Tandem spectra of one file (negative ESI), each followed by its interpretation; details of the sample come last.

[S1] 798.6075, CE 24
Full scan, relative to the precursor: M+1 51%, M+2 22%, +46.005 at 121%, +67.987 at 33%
Major (> 15 %): 92.076	281.249 [C18H33O2-]	282.254	309.895	337.313 [C22H41O2-]
Minor (≤ 15 %): 704.115
Best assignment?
Likely formula C45H86NO8P ([M-H]-, ion C45H85NO8P-). Class: Glycerophospholipids. Estimated probability 0.93. Elutes at 697 s.

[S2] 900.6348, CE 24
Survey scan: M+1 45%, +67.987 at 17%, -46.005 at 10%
Major (> 15 %): 92.075	112.985 [C2H2NaO4-]	127.000 [C3H4NaO4-]	281.250 [C18H33O2-]	417.413 [C29H53O-]	487.071	773.991
Minor (≤ 15 %): 95.939
What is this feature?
The ion is C47H92NNaO11P-. Another ion of the same compound would help confirm this. Estimated probability 0.92. Elutes at 698 s.

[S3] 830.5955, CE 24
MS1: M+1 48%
Major (> 15 %): 279.233 [C18H31O2-]	281.249 [C18H33O2-]	771.645
Minor (≤ 15 %): 58.018	59.013 [C2H3O2-]	61.987	78.958 [O3P-]	168.043 [C4H11NO4P-]	256.948	282.252	283.263 [C18H35O2-]	352.388	352.426	421.451	699.556	756.589 [C43H83NO7P-]	757.600	770.572 [C43H81NO8P-]
Which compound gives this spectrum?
Level 3: PC 18:1_18:1 | C44H84NO8P | [M+HCOO]-. Elutes at 698 s.

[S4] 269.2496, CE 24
Major (> 15 %): 59.013 [C2H3O2-]	269.249 [C17H33O2- precursor]
Minor (≤ 15 %): 54.013	84.932	88.056	92.075	211.118	237.870	267.235
Which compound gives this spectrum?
The ion is C17H33O2-. Class: Fatty Acyls. Estimated probability 0.96. Elutes at 705 s.

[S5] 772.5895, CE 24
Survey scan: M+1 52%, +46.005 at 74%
Major (> 15 %): 61.987	92.073 [C3H10NO2-]	281.249 [C18H33O2-]	283.264 [C18H35O2-]	309.280 [C20H37O2-]	311.296 [C20H39O2-]
Minor (≤ 15 %): 139.048	221.809	309.311	355.973	653.980
What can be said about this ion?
The ion is C43H83NO8P-. Class: Glycerophospholipids. Estimated probability 1.00. Elutes at 706 s.

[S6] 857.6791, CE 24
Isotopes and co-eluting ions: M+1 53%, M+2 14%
Major (> 15 %): 168.043 [C4H11NO4P-]	797.657 [C46H90N2O6P-]	798.660
Minor (≤ 15 %): 78.958
What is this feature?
SM 42:2;O2, C47H93N2O6P, [M+HCOO]-; sphingomyelin by its class-specific fragments. Only the total of carbons and double bonds is known. Elutes at 710 s.

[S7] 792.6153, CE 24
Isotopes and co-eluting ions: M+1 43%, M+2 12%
Major (> 15 %): 61.987	255.234 [C16H31O2-]	281.249 [C18H33O2-]	732.588 [C41H83NO7P-]
Minor (≤ 15 %): 92.072 [C3H10NO2-]	92.077	92.967	206.804	253.218 [C16H29O2-]	256.236	282.253	539.086	733.600	742.667
Which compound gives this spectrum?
The ion is C43H87NO9P-. Class: Glycerophospholipids. Estimated probability 0.96. Elutes at 712 s.

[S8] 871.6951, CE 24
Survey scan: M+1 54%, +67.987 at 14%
Major (> 15 %): 168.043 [C4H11NO4P-]	797.657	798.661
Minor (≤ 15 %): 78.958	83.024	92.074
Annotation?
[M+CH3COO]- of SM 42:2;O2, C47H93N2O6P. Estimated probability 0.97. Elutes at 714 s.

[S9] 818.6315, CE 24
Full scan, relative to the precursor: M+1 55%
Major (> 15 %): 281.249 [C18H33O2-]	758.608 [C43H85NO7P-]
Minor (≤ 15 %): 255.233 [C16H31O2-]	282.253	494.366 [C25H53NO6P-]	627.522	759.611
Annotation?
Likely formula C44H88NO7P ([M+HCOO]-, ion C45H89NO9P-). Estimated probability 0.96. Elutes at 715 s.

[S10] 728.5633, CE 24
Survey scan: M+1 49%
Major (> 15 %): 281.249 [C18H33O2-]	282.252
Minor (≤ 15 %): 446.305 [C23H45NO5P-]	464.314 [C23H47NO6P-]	728.565 [C41H79NO7P- precursor]
What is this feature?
C41H80NO7P, seen as [M-H]-: PE O-36:2. Only the total of carbons and double bonds is known. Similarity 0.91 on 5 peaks. Elutes at 717 s.

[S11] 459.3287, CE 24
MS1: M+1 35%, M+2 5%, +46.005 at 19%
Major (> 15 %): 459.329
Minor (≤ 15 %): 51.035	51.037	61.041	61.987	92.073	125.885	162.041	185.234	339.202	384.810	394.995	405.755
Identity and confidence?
Not annotated. Elutes at 720 s.

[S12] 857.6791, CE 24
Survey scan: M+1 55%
Major (> 15 %): 168.043 [C4H11NO4P-]	797.657 [C46H90N2O6P-]	798.661
Minor (≤ 15 %): 78.958
What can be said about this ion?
Lipid: SM 42:2;O2 (C47H93N2O6P, [M+HCOO]-). Elutes at 721 s.

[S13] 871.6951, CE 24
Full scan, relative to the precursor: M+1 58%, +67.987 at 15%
Major (> 15 %): 168.043 [C4H11NO4P-]	797.656 [C46H90N2O6P-]	798.660
Minor (≤ 15 %): 78.958 [O3P-]	92.072 [C3H10NO2-]	92.077
Annotation?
[M+CH3COO]- of SM 42:2;O2, C47H93N2O6P. Estimated probability 0.97. Elutes at 726 s.

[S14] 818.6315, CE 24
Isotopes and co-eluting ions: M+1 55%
Major (> 15 %): 281.249 [C18H33O2-]	758.610 [C43H85NO7P-]
Minor (≤ 15 %): 255.234 [C16H31O2-]	282.252	494.366	627.524	759.615
Annotation?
Likely formula C44H88NO7P ([M+HCOO]-, ion C45H89NO9P-). Class: Glycerophospholipids. Estimated probability 0.96. Elutes at 727 s.

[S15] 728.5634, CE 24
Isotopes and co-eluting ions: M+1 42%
Major (> 15 %): 281.249 [C18H33O2-]
Minor (≤ 15 %): 61.987	92.076	282.252	464.316 [C23H47NO6P-]	728.569 [C41H79NO7P- precursor]
Best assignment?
PE O-36:2, C41H80NO7P, [M-H]- (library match). Only the total of carbons and double bonds is known. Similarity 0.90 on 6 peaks. Elutes at 728 s.

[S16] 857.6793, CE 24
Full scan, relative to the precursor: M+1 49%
Major (> 15 %): 168.043 [C4H11NO4P-]	797.657 [C46H90N2O6P-]	798.662
Minor (≤ 15 %): 78.958 [O3P-]
Identity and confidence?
SM 42:2;O2, C47H93N2O6P, [M+HCOO]-; sphingomyelin by its class-specific fragments. Elutes at 732 s.

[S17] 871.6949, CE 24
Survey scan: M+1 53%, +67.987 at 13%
Major (> 15 %): 168.042 [C4H11NO4P-]	797.656 [C46H90N2O6P-]	798.659
Minor (≤ 15 %): 78.958	223.966	281.248 [C18H33O2-]	484.183	618.251	734.034	797.515
Identity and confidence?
[M+CH3COO]- of SM 42:2;O2, C47H93N2O6P. Estimated probability 0.96. Elutes at 737 s.

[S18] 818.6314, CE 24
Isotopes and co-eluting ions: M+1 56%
Major (> 15 %): 281.249 [C18H33O2-]	758.610 [C43H85NO7P-]
Minor (≤ 15 %): 255.233 [C16H31O2-]	282.252	494.361 [C25H53NO6P-]	627.522	759.618
What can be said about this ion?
Likely formula C44H88NO7P ([M+HCOO]-, ion C45H89NO9P-). Estimated probability 0.96. Elutes at 738 s.

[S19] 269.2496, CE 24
Major (> 15 %): 59.013 [C2H3O2-]	269.249 [C17H33O2- precursor]
Minor (≤ 15 %): 58.028	61.987	68.894	92.076	130.869	161.800	209.067	267.235
Annotation?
Likely formula C17H34O2 ([M-H]-, ion C17H33O2-). Estimated probability 0.95. Elutes at 738 s.

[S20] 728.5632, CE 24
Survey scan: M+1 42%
Major (> 15 %): 281.249 [C18H33O2-]	282.252
Minor (≤ 15 %): 92.076	279.234 [C18H31O2-]	281.218	283.265 [C18H35O2-]	464.314 [C23H47NO6P-]	728.558 [C41H79NO7P- precursor]
Identity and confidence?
Likely formula C41H80NO7P ([M-H]-, ion C41H79NO7P-). Estimated probability 0.96. Elutes at 739 s.

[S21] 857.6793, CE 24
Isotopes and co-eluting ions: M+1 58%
Major (> 15 %): 168.043 [C4H11NO4P-]	797.657 [C46H90N2O6P-]	798.659
Minor (≤ 15 %): 61.987	78.958 [O3P-]
What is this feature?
Level 3: SM 42:2;O2 | C47H93N2O6P | [M+HCOO]-. Sum composition; the individual chains are not resolved. Elutes at 744 s.

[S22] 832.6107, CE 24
Major (> 15 %): 281.249 [C18H33O2-]	282.253	758.611 [C43H85NO7P-]	771.642	772.652
Minor (≤ 15 %): 59.013 [C2H3O2-]	61.987	168.043 [C4H11NO4P-]	283.265 [C18H35O2-]	303.234 [C20H31O2-]	494.368	759.612	773.645
Identity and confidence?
Likely formula C44H86NO8P ([M+HCOO]-, ion C45H87NO10P-). Estimated probability 0.93. Elutes at 747 s.

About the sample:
Organism: Homo sapiens
Instrument: Thermo Q Exactive Orbitrap
Material: cultured cells
Strain: K562
Genotype: IFITM3 overexpression
Sample: group: K562 Oe-IFITM3; chromatography: Reversed phase; ACQUITY UPLC HSS T3 (150 x 2.1mm,1.8um)
Dataset: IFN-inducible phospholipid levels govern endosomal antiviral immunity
